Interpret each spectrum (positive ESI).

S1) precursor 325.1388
124.076; 7 <C7H10NO+>
173.096; 6 <C12H13O+ (C3H8N2O5 lost)>
220.098; 8 <C12H14NO3+ (C3H7NO3 lost)>
261.121; 8
262.107; 8 <C14H16NO4+ (CH5NO2 lost)>
263.138; 6 <C14H19N2O3+ (CH2O3 lost)>
265.119; 8 <C13H17N2O4+ (C2H4O2 lost)>
279.134; 15 <C14H19N2O4+ (CH2O2 lost)>
280.119; 8 <C14H18NO5+ (CH3NO lost)>
289.116; 9
307.092; 8
307.129; 37 <C15H19N2O5+ (H2O lost)>
308.114; 15
325.140; 100 <C15H21N2O6+ precursor>
Call: Composition C15H21N2O6+; not identified further. Elutes at 144 s.

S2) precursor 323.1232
166.097; 7
249.124; 5 <C13H17N2O3+ (C2H2O3 lost)>
259.106; 6
260.092; 5 <C14H14NO4+ (CH5NO2 lost)>
261.124; 6 <C14H17N2O3+ (CH2O3 lost)>
262.108; 5 <C14H16NO4+ (CH3NO2 lost)>
263.102; 5 <C13H15N2O4+ (C2H4O2 lost)>
277.121; 17
278.102; 7 <C14H16NO5+ (CH3NO lost)>
287.100; 7
305.113; 38 <C15H17N2O5+ (H2O lost)>
305.150; 24
306.096; 7
323.124; 100 <C15H19N2O6+ precursor>
Call: Composition C15H19N2O6+; not identified further. Elutes at 144 s.

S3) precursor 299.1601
148.112; 3 <C10H14N+ (C4H9NO5 lost)>
163.123; 3 <C10H15N2+ (C4H8O5 lost)>
164.131; 6 <C10H16N2+•>
165.139; 12 <C10H17N2+ (C4H6O5 lost)>
168.065; 3 <C8H10NO3+ (C6H13NO2 lost)>
193.135; 3 <C11H17N2O+ (C3H6O4 lost)>
207.149; 9 <C12H19N2O+ (C2H4O4 lost)>
253.155; 49 <C13H21N2O3+ (CH2O2 lost)>
264.124; 3 <C14H18NO4+ (H2O + NH3 lost)>
281.112; 4
281.150; 7 <C14H21N2O4+ (H2O lost)>
282.101; 3
282.130; 3
299.161; 100 <C14H23N2O5+ precursor>
Call: Composition C14H23N2O5+; not identified further. Elutes at 145 s.

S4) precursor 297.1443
124.076; 8 <C7H10NO+ (C7H11NO4 lost)>
190.123; 3 <C12H16NO+ (C2H5NO4 lost)>
208.097; 3 <C11H14NO3+ (C3H7NO2 lost)>
234.113; 5 <C13H16NO3+ (CH5NO2 lost)>
235.108; 4 <C12H15N2O3+ (C2H6O2 lost)>
237.124; 8 <C12H17N2O3+ (C2H4O2 lost)>
251.140; 7 <C13H19N2O3+ (CH2O2 lost)>
252.123; 5 <C13H18NO4+ (CH3NO lost)>
253.169; 4
262.108; 5 <C14H16NO4+ (H2O + NH3 lost)>
279.098; 7
279.134; 17 <C14H19N2O4+ (H2O lost)>
280.119; 9
297.146; 100 <C14H21N2O5+ precursor>
Call: Composition C14H21N2O5+; not identified further. Elutes at 146 s.

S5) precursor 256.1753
89.060; 100 <C4H9O2+ (*CCOCCO)>
107.070; 3
133.086; 67 <C6H13O3+ (*CCOCCOCCO)>
151.096; 6 <C6H15O4+ (*OCCOCCOCCO)>
177.112; 9 <C8H17O4+ (*CCOCCOCCOCCO)>
195.123; 5 <C8H19O5+ (*OCCOCCOCCOCCO)>
239.149; 61 <C10H23O6+ (NH3 lost)>
Call: Best structure, with high confidence: pentaethylene glycol, OCCOCCOCCOCCOCCO (C10H22O6, [M+NH4]+). Class: Organooxygen compounds. Elutes at 147 s.
Chance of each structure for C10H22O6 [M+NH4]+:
- 0.91 pentaethylene glycol, OCCOCCOCCOCCOCCO
- 0.09 something else

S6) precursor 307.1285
124.076; 3 <C7H10NO+ (C8H9NO4 lost)>
243.111; 3 <C11H17NO5+•>
245.128; 3 <C14H17N2O2+ (CH2O3 lost)>
246.112; 3 <C14H16NO3+ (CH3NO2 lost)>
261.123; 7 <C14H17N2O3+ (CH2O2 lost)>
262.108; 4 <C14H16NO4+ (CH3NO lost)>
263.140; 5 <C14H19N2O3+ (CO2 lost)>
271.107; 4 <C15H15N2O3+ (2 H2O lost)>
275.104; 3
289.082; 3
289.118; 20 <C15H17N2O4+ (H2O lost)>
289.154; 6
290.103; 5 <C15H16NO5+ (NH3 lost)>
307.130; 100 <C15H19N2O5+ precursor>
Call: Composition C15H19N2O5+; not identified further. Elutes at 148 s.

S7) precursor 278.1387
88.076; 2 <C4H10NO+ (C11H10O3 lost)>
98.060; 2 <C5H8NO+ (C10H12O3 lost)>
102.091; 7 <C5H12NO+ (C10H8O3 lost)>
139.087; 2
190.087; 2 <C11H12NO2+ (C4H8O2 lost)>
196.097; 8 <C10H14NO3+ (C5H6O lost)>
232.132; 3 <C14H18NO2+ (CH2O2 lost)>
233.129; 2
234.147; 2
246.134; 5
260.093; 2
260.127; 7 <C15H18NO3+ (H2O lost)>
261.123; 4
278.140; 100 <C15H20NO4+ precursor>
Call: Composition C15H20NO4+; not identified further. Elutes at 149 s.

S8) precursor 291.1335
110.060; 2 <C6H8NO+ (C9H11NO3 lost)>
125.060; 2 <C7H9O2+ (C8H10N2O2 lost)>
152.071; 2 <C8H10NO2+ (C7H9NO2 lost)>
184.097; 2 <C9H14NO3+ (C6H5NO lost)>
191.081; 3 <C10H11N2O2+ (C5H8O2 lost)>
245.131; 5
246.112; 2 <C14H16NO3+ (CH3NO lost)>
247.144; 3 <C14H19N2O2+ (CO2 lost)>
273.086; 2
273.123; 9 <C15H17N2O3+ (H2O lost)>
273.159; 3
274.108; 2 <C15H16NO4+ (NH3 lost)>
274.143; 2
291.135; 100 <C15H19N2O4+ precursor>
Call: Composition C15H19N2O4+; not identified further. Elutes at 150 s.

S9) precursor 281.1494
124.076; 2 <C7H10NO+ (C7H11NO3 lost)>
192.102; 2 <C11H14NO2+ (C3H7NO2 lost)>
208.133; 2 <C12H18NO2+ (C2H3NO2 lost)>
220.132; 2 <C13H18NO2+ (CH3NO2 lost)>
235.108; 2 <C12H15N2O3+ (C2H6O lost)>
235.146; 2
236.129; 2 <C13H18NO3+ (CH3NO lost)>
245.129; 18 <C14H17N2O2+ (2 H2O lost)>
249.124; 2 <C13H17N2O3+ (CH4O lost)>
263.104; 5
263.139; 20 <C14H19N2O3+ (H2O lost)>
264.090; 2
264.122; 4
281.151; 100 <C14H21N2O4+ precursor>
Call: Composition C14H21N2O4+; not identified further. Elutes at 153 s.

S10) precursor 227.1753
79.054; 2 <C6H7+ (C6H16N2O2 lost)>
96.081; 19 <C6H10N+ (C6H13NO2 lost)>
97.065; 1 <C6H9O+ (C6H14N2O lost)>
111.044; 1 <C6H7O2+ (C6H16N2 lost)>
113.107; 4 <C6H13N2+ (C6H10O2 lost)>
114.091; 13 <C6H12NO+ (C6H11NO lost)>
139.039; 1
167.034; 1
167.070; 1
182.117; 1 <C10H16NO2+ (C2H7N lost)>
209.129; 2
209.165; 24 <C12H21N2O+ (H2O lost)>
210.113; 1
227.175; 100 <C12H23N2O2+ precursor>
Call: Composition C12H23N2O2+; not identified further. Elutes at 155 s.

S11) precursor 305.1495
216.138; 2
217.097; 2
218.118; 2
230.104; 2
231.115; 2
259.144; 70 <C15H19N2O2+ (CH2O2 lost)>
261.161; 2
287.065; 2
287.102; 5
287.139; 5 <C16H19N2O3+ (H2O lost)>
305.151; 100 <C16H21N2O4+ precursor>
Call: Composition C16H21N2O4+; not identified further. Elutes at 155 s.

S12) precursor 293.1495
112.076; 4 <C6H10NO+ (C9H11NO3 lost)>
125.060; 2 <C7H9O2+ (C8H12N2O2 lost)>
157.086; 2 <C8H13O3+ (C7H8N2O lost)>
216.122; 2 <C10H18NO4+ (C5H3N lost)>
233.094; 3
233.130; 2
247.111; 3
247.144; 2 <C14H19N2O2+ (CH2O2 lost)>
249.160; 2 <C14H21N2O2+ (CO2 lost)>
261.122; 2
275.103; 6
275.139; 11 <C15H19N2O3+ (H2O lost)>
276.124; 3 <C15H18NO4+ (NH3 lost)>
293.151; 100 <C15H21N2O4+ precursor>
Call: Composition C15H21N2O4+; not identified further. Possibly formed in the source. Elutes at 166 s.

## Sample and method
Source given for the study: environmental samples
MS platform: Q Exactive
Study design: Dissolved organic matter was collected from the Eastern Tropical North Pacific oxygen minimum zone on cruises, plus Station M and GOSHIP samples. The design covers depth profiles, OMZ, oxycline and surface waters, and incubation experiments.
Extract: solid phase extraction (PPL), methanol
Material: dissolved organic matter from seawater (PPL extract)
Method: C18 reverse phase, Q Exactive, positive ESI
Data set: Lab ETNP 2017 and 2018
Accession: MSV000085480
